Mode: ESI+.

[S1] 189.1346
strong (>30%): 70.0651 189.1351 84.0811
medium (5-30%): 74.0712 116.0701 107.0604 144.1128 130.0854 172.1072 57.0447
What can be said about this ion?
Tentative: Targinine (C7H16N4O2, [M+H]+), CNC(=N)NCCCC(N)C(=O)O, or a close isomer. (Organic acids and derivatives / Carboxylic acids and derivatives). Eluted at 17.8 min.
Annotated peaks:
  57.0447 = C2H5N2+ (C5H12N2O2 lost)
  70.0651 = C4H8N+ (C3H9N3O2 lost)
  116.0701 = C5H10NO2+ (C2H7N3 lost)
  144.1128 = C6H14N3O+ (CH3NO lost)
  172.1072 = C7H14N3O2+ (NH3 lost)
  189.1351 = C7H17N4O2+ precursor

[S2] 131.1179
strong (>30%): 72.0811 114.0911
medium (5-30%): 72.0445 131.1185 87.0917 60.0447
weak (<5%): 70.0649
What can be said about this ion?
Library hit: N-acetylputrescine; C6H14N2O; [M+H]+; CC(=O)NCCCCN. Belongs to Organic acids and derivatives > Carboximidic acids and derivatives. Eluted at 16.6 min.
Annotated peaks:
  60.0447 = C2H6NO+ (C4H9N lost)
  72.0445 = C3H6NO+ (C3H9N lost)
  72.0811 = C4H10N+ (*CCCCN)
  114.0911 = C6H12NO+ (NH3 lost)
  131.1185 = C6H15N2O+ precursor

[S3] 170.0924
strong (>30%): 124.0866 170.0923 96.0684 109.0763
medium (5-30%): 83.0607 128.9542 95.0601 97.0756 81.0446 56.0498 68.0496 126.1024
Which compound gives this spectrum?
3-methylhistidine, C7H11N3O2, [M+H]+, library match (level 2). SMILES Cn1cncc1CC(N)C(=O)O The spectrum does not separate it from alpha-Methylhistidine (CC(N)(Cc1c[nH]cn1)C(=O)O). (Organic acids and derivatives > Carboxylic acids and derivatives). Eluted at 13.7 min.
Annotated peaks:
  56.0498 = C3H6N+ (C4H6N2O2 lost)
  68.0496 = C4H6N+ (C3H6N2O2 lost)
  81.0446 = C4H5N2+ (C3H7NO2 lost)
  83.0607 = C4H7N2+ (C3H5NO2 lost)
  95.0601 = C5H7N2+ (C2H5NO2 lost)
  97.0756 = C5H9N2+ (C2H3NO2 lost)
  109.0763 = C6H9N2+ (CH3NO2 lost)
  124.0866 = C6H10N3+ (CH2O2 lost)
  170.0923 = C7H12N3O2+ precursor

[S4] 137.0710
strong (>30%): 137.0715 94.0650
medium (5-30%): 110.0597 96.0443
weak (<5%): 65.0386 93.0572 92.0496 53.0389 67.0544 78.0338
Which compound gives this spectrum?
Putatively 1-Methylnicotinamide (C7H9N2O, [M]+): C[n+]1cccc(C(N)=O)c1. Class: Pyridines and derivatives. Eluted at 21.4 min.
Annotated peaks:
  53.0389 = C4H5+ (C3H4N2O lost)
  65.0386 = C5H5+ (C2H4N2O lost)
  67.0544 = C5H7+ (C2H2N2O lost)
  78.0338 = C5H4N+ (C2H5NO lost)
  92.0496 = C6H6N+ (CH3NO lost)
  94.0650 = C6H8N+ (HNCO lost)
  96.0443 = C5H6NO+ (C2H3N lost)
  110.0597 = C6H8NO+ (HCN lost)
  137.0715 = C7H9N2O+ precursor

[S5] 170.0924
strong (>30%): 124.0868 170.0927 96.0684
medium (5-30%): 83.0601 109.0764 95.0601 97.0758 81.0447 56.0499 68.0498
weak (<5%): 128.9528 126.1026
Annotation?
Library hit: 3-methylhistidine; C7H11N3O2; [M+H]+; Cn1cncc1CC(N)C(=O)O. Ambiguous: alpha-Methylhistidine (CC(N)(Cc1c[nH]cn1)C(=O)O) fits too. Belongs to Organic acids and derivatives > Carboxylic acids and derivatives. Eluted at 12.7 min.
Annotated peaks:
  56.0499 = C3H6N+ (C4H6N2O2 lost)
  68.0498 = C4H6N+ (C3H6N2O2 lost)
  81.0447 = C4H5N2+ (C3H7NO2 lost)
  83.0601 = C4H7N2+ (C3H5NO2 lost)
  95.0601 = C5H7N2+ (C2H5NO2 lost)
  97.0758 = C5H9N2+ (C2H3NO2 lost)
  109.0764 = C6H9N2+ (CH3NO2 lost)
  124.0868 = C6H10N3+ (CH2O2 lost)
  170.0927 = C7H12N3O2+ precursor

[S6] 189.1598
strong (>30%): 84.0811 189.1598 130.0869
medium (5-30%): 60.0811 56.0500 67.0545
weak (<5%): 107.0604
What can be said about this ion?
C9H20N2O2, seen as [M+H]+. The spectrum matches Nepsilon,nepsilon,nepsilon-trimethyllysine, C[N+](C)(C)CCCCC(N)C(=O)[O-] (MSI level 2). (Organic acids and derivatives / Carboxylic acids and derivatives). Eluted at 16.9 min.
Annotated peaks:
  56.0500 = C3H6N+ (C6H15NO2 lost)
  60.0811 = C3H10N+ protonated trimethylamine
  67.0545 = C5H7+ (C4H14N2O2 lost)
  84.0811 = C5H10N+ (C4H11NO2 lost)
  130.0869 = C6H12NO2+ (C3H9N lost)
  189.1598 = C9H21N2O2+ precursor

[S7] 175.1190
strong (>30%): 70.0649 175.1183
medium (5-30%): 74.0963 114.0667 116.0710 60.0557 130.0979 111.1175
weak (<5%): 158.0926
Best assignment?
C6H14N4O2, [M+H]+: Arginine or an isomer (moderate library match). N=C(N)NCCCC(N)C(=O)O. (Organic acids and derivatives / Carboxylic acids and derivatives). Eluted at 19.7 min.
Annotated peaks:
  70.0649 = C4H8N+ (C2H7N3O2 lost)
  116.0710 = C5H10NO2+ (CH5N3 lost)
  130.0979 = C5H12N3O+ (CH3NO lost)
  158.0926 = C6H12N3O2+ (NH3 lost)
  175.1183 = C6H15N4O2+ precursor

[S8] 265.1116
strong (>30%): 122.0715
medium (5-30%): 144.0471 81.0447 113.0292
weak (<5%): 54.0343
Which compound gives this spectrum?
Putatively Thiamine (C12H17N4OS, [M]+): C(CO)c1sc[n+](Cc2cnc(C)[nH]c2=N)c1C. Compound class: Organoheterocyclic compounds > Diazines. Eluted at 17.6 min.
Annotated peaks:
  54.0343 = C3H4N+
  81.0447 = C4H5N2+ (C8H12N2OS lost)
  122.0715 = C6H8N3+ (*Cc1cnc(C)[nH]c1=N)
  144.0471 = C6H10NOS+ (C6H7N3 lost)

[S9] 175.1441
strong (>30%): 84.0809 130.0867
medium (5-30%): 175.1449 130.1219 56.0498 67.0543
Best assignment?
Neutral formula C8H18N2O2 ([M+H]+); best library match N6,N6-Dimethyllysine, SMILES C(CCCC(N)C(=O)O)N(C)C. Belongs to Organic acids and derivatives > Carboxylic acids and derivatives. Eluted at 16.0 min.
Annotated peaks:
  56.0498 = C3H6N+ (C5H13NO2 lost)
  67.0543 = C5H7+ (C3H12N2O2 lost)
  84.0809 = C5H10N+ (C3H9NO2 lost)
  130.0867 = C6H12NO2+ (C2H7N lost)
  130.1219 = C7H16NO+ (CH3NO lost)
  175.1449 = C8H19N2O2+ precursor

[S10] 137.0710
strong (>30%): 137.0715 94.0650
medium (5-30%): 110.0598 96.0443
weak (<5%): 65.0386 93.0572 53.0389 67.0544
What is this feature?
Level 2: 1-Methylnicotinamide | C7H9N2O | [M]+ | C[n+]1cccc(C(N)=O)c1. Belongs to Organoheterocyclic compounds > Pyridines and derivatives. Eluted at 22.7 min.
Annotated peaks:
  53.0389 = C4H5+ (C3H4N2O lost)
  65.0386 = C5H5+ (C2H4N2O lost)
  67.0544 = C5H7+ (C2H2N2O lost)
  94.0650 = C6H8N+ (HNCO lost)
  96.0443 = C5H6NO+ (C2H3N lost)
  110.0598 = C6H8NO+ (HCN lost)
  137.0715 = C7H9N2O+ precursor

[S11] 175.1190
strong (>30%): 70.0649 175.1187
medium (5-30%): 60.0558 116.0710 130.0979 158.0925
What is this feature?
Neutral formula C6H14N4O2 ([M+H]+); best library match Arginine, SMILES N=C(N)NCCCC(N)C(=O)O. Class: Organic acids and derivatives > Carboxylic acids and derivatives. Eluted at 19.2 min.
Annotated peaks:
  70.0649 = C4H8N+ (C2H7N3O2 lost)
  116.0710 = C5H10NO2+ (*CCCC(N)C(=O)O)
  130.0979 = C5H12N3O+ (CH3NO lost)
  158.0925 = C6H12N3O2+ (NH3 lost)
  175.1187 = C6H15N4O2+ precursor

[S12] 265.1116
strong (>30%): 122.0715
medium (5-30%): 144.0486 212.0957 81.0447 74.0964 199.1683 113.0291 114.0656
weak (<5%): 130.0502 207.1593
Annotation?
Level 3: C12H17N4OS | [M]+ | Thiamine or isomer | Cc1ncc(C[n+]2csc(CCO)c2C)c(=N)[nH]1. Compound class: Organoheterocyclic compounds > Diazines. Eluted at 18.1 min.
Annotated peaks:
  81.0447 = C4H5N2+ (C8H12N2OS lost)
  122.0715 = C6H8N3+ (C6H9NOS lost)
  144.0486 = C6H10NOS+ (C6H7N3 lost)

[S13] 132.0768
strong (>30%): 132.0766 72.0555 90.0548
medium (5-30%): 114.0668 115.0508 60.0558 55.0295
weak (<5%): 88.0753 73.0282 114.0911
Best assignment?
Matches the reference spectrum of 3-Guanidinopropionic acid. Formula C4H9N3O2, ion [M+H]+, structure N=C(N)NCCC(=O)O. Compound class: Organic nitrogen compounds / Organonitrogen compounds. Eluted at 12.7 min.
Annotated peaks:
  73.0282 = C3H5O2+ (CH5N3 lost)
  90.0548 = C3H8NO2+ (CH2N2 lost)
  114.0668 = C4H8N3O+ (H2O lost)
  115.0508 = C4H7N2O2+ (NH3 lost)
  132.0766 = C4H10N3O2+ precursor

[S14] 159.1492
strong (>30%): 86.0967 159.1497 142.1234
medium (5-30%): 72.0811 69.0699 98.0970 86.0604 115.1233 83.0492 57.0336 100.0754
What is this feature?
Level 2: putrescine-C4:0 | C8H18N2O | [M+H]+ | CCCC(=O)NCCCCN Ambiguous: C3:0 Cadaverine (CCC(=O)NCCCCCN) fits too. Eluted at 15.4 min.
Annotated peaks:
  57.0336 = C3H5O+ (C5H14N2 lost)
  69.0699 = C5H9+ (C3H10N2O lost)
  72.0811 = C4H10N+ (C4H9NO lost)
  86.0604 = C4H8NO+ (C4H11N lost)
  86.0967 = C5H12N+ (C3H7NO lost)
  100.0754 = C5H10NO+ (C3H9N lost)
  142.1234 = C8H16NO+ (NH3 lost)
  159.1497 = C8H19N2O+ precursor

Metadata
Organism or sample type: Homo sapiens
Instrument: Q Exactive
Method: pHILIC, Q Exactive, positive mode MS/MS
Clinical group: resistant hypertension patients
Material: urine
Smoking: ExSmoker
Extract: chloroform/methanol/water (1:3:1)
Title: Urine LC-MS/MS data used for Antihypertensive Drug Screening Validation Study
